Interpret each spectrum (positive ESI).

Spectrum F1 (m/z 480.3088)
- minor: 265.2583 / 98.9844 / 124.9979 / 309.2995 / 135.1181
- moderate: 104.1076 [C5H14NO+] / 184.0743 [C5H15NO4P+] / 308.2948 [C20H38NO+]
- major: 339.2893 [C21H39O3+] / 340.2932
Ion formula C23H47NO7P+; adduct and structure open. Likely class: Glycerophospholipids. (p = 1.00). RT 7.2 min.

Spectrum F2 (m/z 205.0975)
- moderate: 130.0654 [C9H8N+ indolylmethyl (quinolinium)] / 117.0590 / 170.0606 [C11H8NO+ (loss of H2O + NH3)] / 188.0720 / 159.0916 [C10H11N2+ tryptophan immonium] / 115.0539 [C9H7+ (loss of C2H6N2O2)] / 119.0683 / 147.0639
- major: 146.0604 [C9H8NO+ (loss of C2H5NO)] / 118.0652 [C8H8N+ from *c1c[nH]c2ccccc12] / 143.0735 [C10H9N+•] / 144.0808 [C10H10N+ (loss of CH3NO2)] / 132.0804 [C9H10N+ from *Cc1c[nH]c2ccccc12] / 142.0651 [C10H8N+ (loss of CH5NO2)]
[M+H]+ of Tryptophan (C11H12N2O2); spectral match. NC(Cc1c[nH]c2ccccc12)C(=O)O. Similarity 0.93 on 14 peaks. RT 1.0 min.

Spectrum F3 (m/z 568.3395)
- minor: 550.3278 [C30H49NO6P+ (loss of H2O)] / 86.0969
- moderate: 104.1072 [C5H14NO+] / 185.0763 / 124.9998 [C2H6O4P+]
- major: 184.0733 [C5H15NO4P+] / 568.3392 [C30H51NO7P+ precursor]
LPC 22:6, C30H50NO7P, [M+H]+; lysophosphatidylcholine by its class-specific fragments. RT 6.8 min.

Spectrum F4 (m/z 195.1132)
- minor: 107.0505 / 151.1219
- moderate: 70.0652 [C4H8N+] / 99.0641
- major: 98.0605 [C5H8NO+ (loss of C5H7NO)] / 195.1133 [C10H15N2O2+ precursor]
Ion formula C10H15N2O2+; adduct and structure open. (p = 1.00). RT 0.9 min.

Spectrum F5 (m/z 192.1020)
- minor: 148.0764 [C9H10NO+ (loss of C2H4O)]
- moderate: 108.0807 [C7H10N+ (loss of C4H4O2)] / 135.0447 [C8H7O2+ (loss of C3H7N)] / 107.0519 / 107.0716 / 106.0665 / 151.0922
- major: 192.1012 [C11H14NO2+ precursor] / 150.0909 [C9H12NO+ (loss of C2H2O)] / 134.0595 [C8H8NO+ (loss of C3H6O)] / 149.0858
Ion formula C11H14NO2+; adduct and structure open. Likely class: Pyridines and derivatives. (p = 1.00). RT 2.7 min.

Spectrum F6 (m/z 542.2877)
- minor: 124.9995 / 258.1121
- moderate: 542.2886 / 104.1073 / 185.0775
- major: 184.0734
Unknown. RT 5.5 min.

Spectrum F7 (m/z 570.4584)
- minor: 327.1988 / 178.1145 / 107.0722 / 283.1731 / 90.0635 / 195.1212
- moderate: 372.2305 / 221.1391 [C10H21O5+] / 570.4607 [C29H64NO9+ precursor] / 134.0879
- major: 133.0858 [C6H13O3+] / 371.2276 [C16H35O9+] / 177.1121 [C8H17O4+] / 89.0610
Ion C29H64NO9+, likely [M+NH4]+ of C29H60O9; structure open. Likely class: Organooxygen compounds. (p = 0.94). RT 8.1 min.
Candidates for C29H60O9 [M+NH4]+, with the chance of each: CCCCCCCCCCCC(C)OCCOCCOCCOCCOCCOCCOCCOCCO (26%); CCCCCCCCCCCCCOCCOCCOCCOCCOCCOCCOCCOCCO (14%); CCCCCCCCCCC(CC)OCCOCCOCCOCCOCCOCCOCCOCCO (in silico) (4%); CCCCCCC(CCCCCC)OCCOCCOCCOCCOCCOCCOCCOCCO (in silico) (3%); something else (53%)

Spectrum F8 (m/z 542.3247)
- minor: 524.3134 [C28H47NO6P+ (loss of H2O)] / 258.1107 / 86.0968
- moderate: 542.3239 [C28H49NO7P+ precursor] / 104.1073 [C5H14NO+] / 185.0773 / 124.9999 [C2H6O4P+]
- major: 184.0735 [C5H15NO4P+]
LPC 20:5, C28H48NO7P, [M+H]+; lysophosphatidylcholine by its class-specific fragments. RT 6.5 min.

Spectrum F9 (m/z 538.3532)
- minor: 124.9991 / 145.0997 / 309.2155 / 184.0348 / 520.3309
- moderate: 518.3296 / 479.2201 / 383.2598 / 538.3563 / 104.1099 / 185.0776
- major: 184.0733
Unknown. RT 5.8 min.

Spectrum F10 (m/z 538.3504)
- minor: 125.0000 [C2H6O4P+] / 86.0971 / 502.3292
- moderate: 104.1069 [C5H14NO+] / 521.3425 / 538.3528 [C26H53NO8P+ precursor] / 185.0790
- major: 184.0733 [C5H15NO4P+] / 520.3407 [C26H51NO7P+ (loss of H2O)]
Ion C26H53NO8P+, likely [M+H]+ of C26H52NO8P; structure open. Likely class: Glycerophospholipids. (p = 0.96). RT 5.9 min.

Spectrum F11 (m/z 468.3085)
- minor: 450.2997 [C22H45NO6P+ (loss of H2O)] / 86.0975 / 258.1088
- moderate: 104.1076 [C5H14NO+] / 468.3074 [C22H47NO7P+ precursor] / 124.9994 [C2H6O4P+] / 285.2445 / 185.0770
- major: 184.0735 [C5H15NO4P+]
Fragments are those of a lysophosphatidylcholine. Mass fits LPC 14:0, C22H46NO7P, as [M+H]+. RT 6.4 min.

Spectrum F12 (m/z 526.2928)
- moderate: 481.2299 / 131.0857 [C10H11+] / 105.0695 [C8H9+] / 119.0855 [C9H11+] / 133.1002 / 93.0702 [C7H9+] / 145.1012 [C11H13+] / 355.2827 / 98.9848 [H4O4P+] / 117.0698 [C9H9+] / 129.0699 [C10H9+]
- major: 385.2747 [C25H37O3+] / 386.2762 / 354.2775
Fragments are those of a lysophosphatidylethanolamine. Mass fits LPE 22:6, C27H44NO7P, as [M+H]+. The chain is known only by its carbons and double bonds. RT 6.8 min.

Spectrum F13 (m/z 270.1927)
- minor: 253.1648 / 110.0589
- moderate: 98.0601 [C5H8NO+] / 141.1026 [C7H13N2O+] / 270.1924 [C12H24N5O2+ precursor] / 166.1224 [C10H16NO+] / 212.1482 / 138.1289 / 184.1515 / 86.0971 [C5H12N+] / 113.1078 [C6H13N2+]
- major: 211.1450 [C11H19N2O2+ (loss of CH5N3)] / 183.1504
Ion C12H24N5O2+, likely [M+H]+ of C12H23N5O2; structure open. Likely class: Carboxylic acids and derivatives. (p = 0.97). RT 0.9 min.
Candidates for C12H23N5O2 [M+H]+, with the chance of each: cyclo(L-Leu-Arg), CC(C)CC1NC(=O)C(CCCNC(=N)N)NC1=O (44%); CCC(C)C1NC(=O)C(CCCNC(=N)N)NC1=O (in silico) (7%); something else (49%)

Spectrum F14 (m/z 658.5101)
- minor: 175.0930 / 222.1423 / 415.2569
- moderate: 658.5049 [C33H72NO11+ precursor] / 221.1382 [C10H21O5+] / 460.2812 / 131.0719
- major: 133.0860 [C6H13O3+] / 459.2811 [C20H43O11+] / 177.1125 [C8H17O4+] / 89.0602 [C4H9O2+]
Ion C33H72NO11+, likely [M+NH4]+ of C33H68O11; structure open. Likely class: Organooxygen compounds. (p = 0.92). RT 8.1 min.
Candidates for C33H68O11 [M+NH4]+, with the chance of each: CCCCCCCCCCCC(C)OCCOCCOCCOCCOCCOCCOCCOCCOCCOCCO (13%); C13-Alcohol-10-ethoxylate, CCCCCCCCCCCCCOCCOCCOCCOCCOCCOCCOCCOCCOCCOCCO (11%); something else (76%)

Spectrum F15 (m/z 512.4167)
- moderate: 328.2049 / 283.1776 / 134.0872 / 87.0427 / 239.1461
- major: 133.0864 [C6H13O3+] / 327.2025 [C14H31O8+] / 89.0603 [C4H9O2+] / 177.1128 [C8H17O4+]
Ion C26H58NO8+, likely [M+NH4]+ of C26H54O8; structure open. (p = 0.93). RT 7.8 min.
Candidates for C26H54O8 [M+NH4]+, with the chance of each: Dodecylheptaglycol, CCCCCCCCCCCCOCCOCCOCCOCCOCCOCCOCCO (38%); CCCCCCCCCCC(C)OCCOCCOCCOCCOCCOCCOCCO (in silico) (4%); CCCCCCCC(CCCC)OCCOCCOCCOCCOCCOCCOCCO (4%); something else (54%)

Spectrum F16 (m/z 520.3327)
- minor: 175.0983 / 518.2959 / 107.0698 / 87.0446 [C4H7O2+] / 459.2784 / 90.0619 / 283.1700
- moderate: 503.3084 [C22H47O12+ (loss of NH3)] / 504.3101 / 221.1381 [C10H21O5+]
- major: 133.0862 [C6H13O3+] / 89.0602 [C4H9O2+] / 177.1119 [C8H17O4+]
Tentative: undecaethylene glycol (C22H46O12, [M+NH4]+), O(CCOCCOCCO)CCOCCOCCOCCOCCOCCOCCOCCO, or a close isomer. Class: Organic oxygen compounds / Organooxygen compounds. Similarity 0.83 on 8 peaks. RT 3.7 min.

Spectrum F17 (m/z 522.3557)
- minor: 339.2898 [C21H39O3+] / 86.0971 / 258.1103
- moderate: 522.3557 [C26H53NO7P+ precursor] / 104.1071 [C5H14NO+] / 185.0766 / 124.9998 [C2H6O4P+] / 504.3451 [C26H51NO6P+ (loss of H2O)]
- major: 184.0734 [C5H15NO4P+]
Lipid: LPC 18:1 (C26H52NO7P, [M+H]+). The chain is known only by its carbons and double bonds. RT 7.2 min.

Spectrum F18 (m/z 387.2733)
- moderate: 178.1208 [C9H17NNaO+] / 206.1335
- major: 205.1313 [C10H18N2NaO+]
Ion formula C20H36N4NaO2+; adduct and structure open. (p = 0.98). RT 4.1 min.

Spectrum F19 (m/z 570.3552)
- minor: 552.3436 [C30H51NO6P+ (loss of H2O)] / 86.0967
- moderate: 104.1072 [C5H14NO+] / 185.0762 / 125.0000 [C2H6O4P+]
- major: 184.0734 [C5H15NO4P+] / 570.3550 [C30H53NO7P+ precursor]
lysophosphatidylcholine; LPC 22:5; C30H52NO7P; [M+H]+. RT 7.1 min.

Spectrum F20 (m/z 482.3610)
- minor: 166.0642
- moderate: 86.0968 [C5H12N+] / 105.1090 / 185.0764
- major: 184.0732 [C5H15NO4P+] / 104.1071 [C5H14NO+] / 482.3609 [C24H53NO6P+ precursor] / 124.9999 [C2H6O4P+]
Lipid LPC O-16:0 (C24H52NO6P, [M+H]+); chains and positions are not fixed. (p = 0.91). RT 7.2 min.

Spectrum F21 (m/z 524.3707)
- minor: 522.3454
- moderate: 524.3751 [C26H55NO7P+ precursor] / 258.1115 / 185.0805 [C9H13O4+] / 341.3035 / 124.9990 [C2H6O4P+] / 521.3217
- major: 184.0740 [C5H15NO4P+] / 104.1080 [C5H14NO+]
Fragments are those of a lysophosphatidylcholine. Mass fits LPC 18:0, C26H54NO7P, as [M+H]+. RT 7.7 min.

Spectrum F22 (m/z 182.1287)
- minor: 138.0647 / 70.0662
- moderate: 126.0677 / 140.0789 / 182.1281 [C9H16N3O+ precursor] / 125.0542
- major: 139.0739 [C6H9N3O+•] / 124.0506 [C5H6N3O+ (loss of C4H10)]
Ion C9H16N3O+, likely [M+H]+ of C9H15N3O; structure open. (p = 0.98). RT 3.3 min.

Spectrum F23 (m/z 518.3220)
- minor: 105.1093 / 314.2763
- moderate: 104.1071 [C5H14NO+] / 313.2734 [C19H37O3+] / 146.9820 [C2H5NaO4P+] / 518.3257 [C24H50NNaO7P+ precursor] / 184.0710
- major: 459.2500 [C21H41NaO7P+ (loss of C3H9N)] / 460.2510
Level 3: C24H50NO7P | [M+Na]+ | LPC 16:0 or isomer. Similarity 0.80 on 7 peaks. RT 7.0 min.

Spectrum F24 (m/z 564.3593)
- minor: 175.0959 [C8H15O4+] / 503.2992 / 90.0654 / 87.0442
- moderate: 547.3339 [C24H51O13+ (loss of NH3)] / 131.0697 [C6H11O3+] / 564.3661 [C24H54NO13+ precursor] / 178.1158 / 221.1365 / 130.0659 / 279.1175
- major: 133.0856 [C6H13O3+ from *CCOCCOCCO] / 89.0596 [C4H9O2+ from *CCOCCO] / 177.1130 [C8H17O4+ from *CCOCCOCCOCCO]
Best structure, with high confidence: dodecaethylene glycol, OCCOCCOCCOCCOCCOCCOCCOCCOCCOCCOCCOCCO (C24H50O13, [M+NH4]+). Likely class: Organooxygen compounds. (p = 0.95). RT 3.8 min.
Candidates for C24H50O13 [M+NH4]+, with the chance of each: dodecaethylene glycol, OCCOCCOCCOCCOCCOCCOCCOCCOCCOCCOCCOCCO (95%); something else (5%)

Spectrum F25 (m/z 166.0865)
- minor: 95.0496 [C6H7O+ (loss of C3H5NO)] / 79.0550 [C6H7+ from *c1ccccc1]
- moderate: 105.0452 / 121.0842 / 91.0548 [C7H7+ benzyl/tropylium] / 104.0579 / 93.0702 [C7H9+ from *Cc1ccccc1]
- major: 120.0809 [C8H10N+ phenylalanine immonium] / 103.0546 [C8H7+ (loss of CH5NO2)]
Level 2: Phenylalanine | C9H11NO2 | [M+H]+ | NC(Cc1ccccc1)C(=O)O Regioisomers cannot be ruled out by MS2. Compound class: Carboxylic acids and derivatives. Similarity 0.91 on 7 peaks. RT 0.6 min.

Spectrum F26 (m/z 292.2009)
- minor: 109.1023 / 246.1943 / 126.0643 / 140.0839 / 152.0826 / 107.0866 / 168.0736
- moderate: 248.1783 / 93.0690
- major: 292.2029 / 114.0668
Unknown. RT 4.7 min.

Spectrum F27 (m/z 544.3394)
- minor: 526.3288 [C28H49NO6P+ (loss of H2O)]
- moderate: 104.1072 [C5H14NO+] / 185.0762 / 124.9997 [C2H6O4P+]
- major: 184.0733 [C5H15NO4P+] / 544.3388 [C28H51NO7P+ precursor]
Level 3: LPC 20:4 | C28H50NO7P | [M+H]+. RT 6.8 min.

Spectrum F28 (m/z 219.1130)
- minor: 131.0468
- moderate: 103.0542 [C8H7+] / 128.0595 / 113.0313 / 121.0826 / 91.0553 [C7H7+] / 129.0687
- major: 120.0807 [C8H10N+ (loss of C4H5NO2)] / 146.0972 [C10H12N+ (loss of C2H3NO2)]
Ion C12H15N2O2+, likely [M+H]+ of C12H14N2O2; structure open. Likely class: Carboxylic acids and derivatives. (p = 1.00). RT 2.9 min.
Candidates for C12H14N2O2 [M+H]+, with the chance of each: Cyclo(L-Phe-Ala), CC1NC(=O)C(Cc2ccccc2)NC1=O (45%); something else (55%)

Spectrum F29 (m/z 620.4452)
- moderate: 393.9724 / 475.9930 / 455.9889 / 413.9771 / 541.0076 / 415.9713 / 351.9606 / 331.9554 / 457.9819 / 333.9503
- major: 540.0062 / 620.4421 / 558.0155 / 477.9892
Unassigned. RT 8.1 min.

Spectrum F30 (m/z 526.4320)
- minor: 239.1452
- moderate: 328.2015 / 283.1749 [C12H27O7+] / 221.1363 / 134.0894 / 178.1139
- major: 133.0856 / 327.2026 [C14H31O8+] / 89.0605 / 177.1121
Ion C27H60NO8+, likely [M+NH4]+ of C27H56O8; structure open. Likely class: Organooxygen compounds. (p = 0.97). RT 8.1 min.
Candidates for C27H56O8 [M+NH4]+, with the chance of each: CCCCCCCCCCCCCOCCOCCOCCOCCOCCOCCOCCO (19%); CCCCCCCCCCCC(C)OCCOCCOCCOCCOCCOCCOCCO (in silico) (10%); something else (71%)

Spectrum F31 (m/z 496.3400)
- minor: 313.2733 [C19H37O3+] / 478.3289 [C24H49NO6P+ (loss of H2O)] / 86.0968
- moderate: 104.1071 [C5H14NO+] / 496.3395 [C24H51NO7P+ precursor] / 125.0001 [C2H6O4P+] / 185.0764
- major: 184.0733 [C5H15NO4P+]
Lipid: LPC 16:0 (C24H50NO7P, [M+H]+). RT 7.0 min.

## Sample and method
Source given for the study: food metagenome
Mass spectrometer: maXis
Extract: ethanol-water
Material: food
Method: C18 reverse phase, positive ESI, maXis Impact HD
Title: GFOP - Food - Plate1-26;28
Keywords: Food, Global FoodOmics, GFOP, Beverage
MassIVE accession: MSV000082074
